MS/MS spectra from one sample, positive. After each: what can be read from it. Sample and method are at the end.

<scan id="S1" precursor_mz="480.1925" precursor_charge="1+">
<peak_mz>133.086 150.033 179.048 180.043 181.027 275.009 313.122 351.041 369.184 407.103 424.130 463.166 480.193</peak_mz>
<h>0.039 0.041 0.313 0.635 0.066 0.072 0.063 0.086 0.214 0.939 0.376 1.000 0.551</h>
<ann>"" "" "" "C9H8O4+•" "" "" "C22H17O2+ (C7H9N3O2 lost)" "" "C24H23N3O+•" "C25H15N2O4+ (C4H11N lost)" "C25H18N3O4+ (C4H8 lost)" "C29H23N2O4+ (NH3 lost)" "precursor"</ann>
</scan>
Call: Level 4: C29H26N3O4+. Retention time: 4.1 min.

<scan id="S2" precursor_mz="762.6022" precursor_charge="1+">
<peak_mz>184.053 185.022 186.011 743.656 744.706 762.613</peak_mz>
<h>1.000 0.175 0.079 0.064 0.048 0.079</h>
<ann>"" "C4H10O6P+" "" "" "" ""</ann>
</scan>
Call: Lipid PC 34:0 (C42H84NO8P, [M+H]+); chains and positions are not fixed. Retention time: 21.9 min.

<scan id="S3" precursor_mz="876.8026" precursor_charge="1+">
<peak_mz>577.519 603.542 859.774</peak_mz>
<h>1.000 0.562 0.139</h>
<ann>"C37H69O4+" "" "C55H103O6+ (NH3 lost)"</ann>
</scan>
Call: Likely formula C55H102O6 ([M+NH4]+, ion C55H106NO6+). Likely class: Glycerolipids. Retention time: 28.0 min.

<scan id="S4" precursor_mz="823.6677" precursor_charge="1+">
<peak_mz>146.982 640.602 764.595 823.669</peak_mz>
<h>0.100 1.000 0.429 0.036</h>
<ann>"C2H5NaO4P+" "C41H79NNaO2+ (C5H14NO4P lost)" "C43H84NNaO6P+ (C3H9N lost)" "precursor"</ann>
</scan>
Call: Likely formula C46H93N2O6P ([M+Na]+, ion C46H93N2NaO6P+). Likely class: Sphingolipids. Retention time: 23.7 min.

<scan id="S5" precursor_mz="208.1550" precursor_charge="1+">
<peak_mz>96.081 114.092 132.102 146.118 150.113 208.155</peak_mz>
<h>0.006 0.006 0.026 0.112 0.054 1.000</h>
<ann>"C6H10N+ (C3H12O4 lost)" "C6H12NO+ (C3H10O3 lost)" "C6H14NO2+ (C3H8O2 lost)" "C7H16NO2+ (C2H6O2 lost)" "C6H16NO3+ (C3H6O lost)" "precursor"</ann>
</scan>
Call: The ion is C9H22NO4+. Retention time: 2.4 min.
Ranked candidates for C9H22NO4 [M]+: tris(2-hydroxyethyl)-(2-hydroxypropyl)azanium, CC(O)C[N+](CCO)(CCO)CCO: 19% | tris(2-hydroxyethyl)-(3-hydroxypropyl)azanium, OCCC[N+](CCO)(CCO)CCO: 9% | not listed: 72%

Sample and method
Species: Homo sapiens
MS platform: LTQ Velos ETD
Material: cerebrospinal fluid
Method: LC-MS/MS lipidomics, positive mode
Clinical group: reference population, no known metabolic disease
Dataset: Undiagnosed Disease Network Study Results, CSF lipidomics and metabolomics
